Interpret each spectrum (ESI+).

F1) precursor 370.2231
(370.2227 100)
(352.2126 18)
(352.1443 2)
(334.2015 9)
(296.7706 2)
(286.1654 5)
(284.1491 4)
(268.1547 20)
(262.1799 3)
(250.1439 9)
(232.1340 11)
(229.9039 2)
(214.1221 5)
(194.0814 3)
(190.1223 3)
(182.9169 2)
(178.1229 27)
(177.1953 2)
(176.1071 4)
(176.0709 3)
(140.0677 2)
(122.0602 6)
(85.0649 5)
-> Best ion formula, uncertain: C19H32NO6+. Elutes at 3.2 min.
Annotated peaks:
- 85.0649: C5H9O+
- 122.0602: C7H8NO+
- 176.0709: C10H10NO2+
- 176.1071: C11H14NO+
- 178.1229: C11H16NO+
- 190.1223: C12H16NO+
- 194.0814: C10H12NO3+
- 250.1439: C14H20NO3+
- 262.1799: C16H24NO2+
- 268.1547: C14H22NO4+
- 284.1491: C14H22NO5+
- 286.1654: C14H24NO5+
- 334.2015: C19H28NO4+
- 352.2126: C19H30NO5+
- 370.2227: C19H32NO6+ (precursor)

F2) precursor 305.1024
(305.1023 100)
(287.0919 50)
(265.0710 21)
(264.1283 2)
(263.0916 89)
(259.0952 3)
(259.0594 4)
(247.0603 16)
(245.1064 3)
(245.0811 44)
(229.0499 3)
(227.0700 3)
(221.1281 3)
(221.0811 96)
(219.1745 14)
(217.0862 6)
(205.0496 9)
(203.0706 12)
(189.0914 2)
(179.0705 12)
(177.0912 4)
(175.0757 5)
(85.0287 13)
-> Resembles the [M+H]+ spectrum of 6,8-dihydroxy-7-[(2R,4R)-4-methoxy-5-oxooxolan-2-yl]-3-methylisochromen-1-one (COC1CC(c2c(O)cc3cc(C)oc(=O)c3c2O)OC1=O, m/z 307.0812); the precursor differs by +CH2 -O. Formula C16H16O6, [M+H]+. Treat the relationship as a lead only. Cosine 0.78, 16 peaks. Elutes at 3.2 min.
Annotated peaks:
- 85.0287: C4H5O2+
- 175.0757: C11H11O2+
- 179.0705: C10H11O3+
- 189.0914: C12H13O2+
- 203.0706: C12H11O3+
- 205.0496: C11H9O4+
- 217.0862: C13H13O3+
- 221.0811: C12H13O4+
- 227.0700: C14H11O3+
- 229.0499: C13H9O4+
- 245.0811: C14H13O4+
- 247.0603: C13H11O5+
- 263.0916: C14H15O5+
- 265.0710: C13H13O6+
- 287.0919: C16H15O5+
- 305.1023: C16H17O6+ (precursor)

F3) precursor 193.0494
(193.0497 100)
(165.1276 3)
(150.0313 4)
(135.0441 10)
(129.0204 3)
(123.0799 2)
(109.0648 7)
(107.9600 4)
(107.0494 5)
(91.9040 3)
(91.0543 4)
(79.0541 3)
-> Ion formula C10H9O4+; adduct and structure open. Elutes at 3.2 min.
Ranked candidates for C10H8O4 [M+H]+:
- 6,9-dihydro-[1,3]dioxolo[4,5-h]isochromen-7-one, O=C1Cc2ccc3c(c2CO1)OCO3 (11%)
- something else (89%)
Annotated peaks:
- 79.0541: C6H7+
- 91.0543: C7H7+
- 107.0494: C7H7O+
- 109.0648: C7H9O+
- 135.0441: C8H7O2+
- 150.0313: C8H6O3+•
- 193.0497: C10H9O4+ (precursor)

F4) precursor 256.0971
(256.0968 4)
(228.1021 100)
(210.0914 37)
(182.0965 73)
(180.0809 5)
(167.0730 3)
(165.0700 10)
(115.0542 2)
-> C15H14NO3+; most likely C15H13NO3 as [M+H]+. No structure assigned. Elutes at 3.2 min.
Ranked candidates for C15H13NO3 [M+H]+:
- O=Cc1ccc2n1C(Cc1ccccc1)C(=O)OC2 (31%)
- something else (69%)
Annotated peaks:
- 165.0700: C13H9+
- 180.0809: C13H10N+
- 182.0965: C13H12N+
- 210.0914: C14H12NO+
- 228.1021: C14H14NO2+
- 256.0968: C15H14NO3+ (precursor)

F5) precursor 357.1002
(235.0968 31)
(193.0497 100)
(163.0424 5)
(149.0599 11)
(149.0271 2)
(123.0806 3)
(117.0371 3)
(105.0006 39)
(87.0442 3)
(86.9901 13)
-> C16H21O7S+; most likely C16H20O7S as [M+H]+. No structure assigned. Elutes at 3.2 min.
Ranked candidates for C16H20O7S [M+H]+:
- COc1cc(C(=O)O)cc(C)c1C(=O)CC(C)SCC(O)C(=O)O (in silico) (16%)
- COc1cc(O)c(CCSCC(O)C(=O)O)c2c1C(=O)CC(C)O2 (4%)
- something else (80%)
Annotated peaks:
- 86.9901: C3H3OS+
- 105.0006: C3H5O2S+
- 149.0599: C9H9O2+
- 163.0424: C6H11O3S+
- 193.0497: C10H9O4+
- 235.0968: C13H15O4+

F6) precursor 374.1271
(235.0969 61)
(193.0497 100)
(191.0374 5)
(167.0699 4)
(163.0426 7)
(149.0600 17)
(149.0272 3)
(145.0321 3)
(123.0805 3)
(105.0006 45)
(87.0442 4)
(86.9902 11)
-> C16H24NO7S+; most likely C16H20O7S as [M+NH4]+. No structure assigned. Elutes at 3.2 min.
Annotated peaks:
- 86.9902: C3H3OS+
- 105.0006: C3H5O2S+
- 149.0600: C9H9O2+
- 163.0426: C6H11O3S+
- 191.0374: C7H11O4S+
- 193.0497: C10H9O4+
- 235.0969: C13H15O4+

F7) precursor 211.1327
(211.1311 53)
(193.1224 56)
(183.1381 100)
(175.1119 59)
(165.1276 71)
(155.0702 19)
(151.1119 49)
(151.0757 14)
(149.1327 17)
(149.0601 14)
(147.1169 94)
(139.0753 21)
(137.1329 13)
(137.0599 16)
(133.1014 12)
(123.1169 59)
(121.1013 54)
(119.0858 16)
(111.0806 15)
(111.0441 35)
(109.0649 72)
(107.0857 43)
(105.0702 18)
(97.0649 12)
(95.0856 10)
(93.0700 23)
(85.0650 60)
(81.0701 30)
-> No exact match. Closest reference: 2-(6-hydroxy-6-methyloctyl)-2H-furan-5-one, CCC(C)(O)CCCCCC1C=CC(=O)O1 ([M+H-H2O]+ 209.1536), shifted by +1.9793 (+O -CH2). Ion formula C12H19O3+. The formula is firmer than the structure. Elutes at 3.2 min.
Annotated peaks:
- 81.0701: C6H9+
- 85.0650: C5H9O+
- 93.0700: C7H9+
- 95.0856: C7H11+
- 97.0649: C6H9O+
- 105.0702: C8H9+
- 107.0857: C8H11+
- 109.0649: C7H9O+
- 111.0441: C6H7O2+
- 111.0806: C7H11O+
- 119.0858: C9H11+
- 121.1013: C9H13+
- 123.1169: C9H15+
- 133.1014: C10H13+
- 137.0599: C8H9O2+
- 139.0753: C8H11O2+
- 147.1169: C11H15+
- 149.1327: C11H17+
- 151.0757: C9H11O2+
- 151.1119: C10H15O+
- 155.0702: C8H11O3+
- 165.1276: C11H17O+
- 175.1119: C12H15O+
- 193.1224: C12H17O2+
- 211.1311: C12H19O3+ (precursor)

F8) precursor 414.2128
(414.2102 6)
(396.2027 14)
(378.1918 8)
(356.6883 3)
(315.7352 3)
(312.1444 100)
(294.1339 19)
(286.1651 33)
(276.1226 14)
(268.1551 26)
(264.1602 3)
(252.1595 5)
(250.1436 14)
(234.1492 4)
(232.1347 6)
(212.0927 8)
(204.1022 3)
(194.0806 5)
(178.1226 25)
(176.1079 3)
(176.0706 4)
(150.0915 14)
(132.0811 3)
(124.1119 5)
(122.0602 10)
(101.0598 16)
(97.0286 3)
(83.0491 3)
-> Best ion formula, uncertain: C20H32NO8+. Elutes at 3.2 min.
Annotated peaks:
- 101.0598: C5H9O2+
- 122.0602: C7H8NO+
- 124.1119: C8H14N+
- 150.0915: C9H12NO+
- 178.1226: C11H16NO+
- 194.0806: C10H12NO3+
- 212.0927: C10H14NO4+
- 250.1436: C14H20NO3+
- 252.1595: C14H22NO3+
- 268.1551: C14H22NO4+
- 286.1651: C14H24NO5+
- 294.1339: C15H20NO5+
- 312.1444: C15H22NO6+
- 378.1918: C20H28NO6+
- 396.2027: C20H30NO7+
- 414.2102: C20H32NO8+ (precursor)

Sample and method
Source: Bacillus subtilis
Mass spectrometer: Q Exactive
Study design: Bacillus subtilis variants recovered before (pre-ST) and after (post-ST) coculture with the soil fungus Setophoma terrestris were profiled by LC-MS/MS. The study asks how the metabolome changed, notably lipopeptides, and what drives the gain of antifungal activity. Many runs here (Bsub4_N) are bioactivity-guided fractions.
Project: Bacillus-Fungus interaction IV
